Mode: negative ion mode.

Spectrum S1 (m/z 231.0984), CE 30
above 60% of base peak: 102.0569 [C4H8NO2-]	128.0359 [C5H6NO3-]	143.1243
25-60%: 61.9867	101.0728 [C4H9N2O-]
Result: Composition C9H15N2O5-; not identified further. Class: Carboxylic acids and derivatives. Confidence 0.90. Eluted at 6.7 min.

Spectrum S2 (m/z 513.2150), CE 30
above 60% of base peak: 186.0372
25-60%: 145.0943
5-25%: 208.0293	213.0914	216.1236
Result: No annotation. Eluted at 6.7 min.

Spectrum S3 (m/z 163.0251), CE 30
above 60% of base peak: 75.0103	87.0093 [C3H3O3- (C2H4O3 lost)]	105.0198 [C3H5O4- (C2H2O2 lost)]
25-60%: 74.0022
Result: Composition C5H7O6-; not identified further. Confidence 0.99. Eluted at 6.9 min.

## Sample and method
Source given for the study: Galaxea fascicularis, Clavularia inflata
MS platform: ABI Sciex 6600 TripleTOF
Preparation in this study: Frozen holobiont ground, extracted with methanol/acetonitrile/water (2:2:1), dried, reconstituted in acetonitrile/water; HILIC (BEH Amide) LC-MS/MS on TripleTOF 6600, IDA, positive and negative modes.
Treatment: heat stress (33 °C)
Time: 72 h
Material: whole coral holobiont
Method: HILIC, negative mode
Run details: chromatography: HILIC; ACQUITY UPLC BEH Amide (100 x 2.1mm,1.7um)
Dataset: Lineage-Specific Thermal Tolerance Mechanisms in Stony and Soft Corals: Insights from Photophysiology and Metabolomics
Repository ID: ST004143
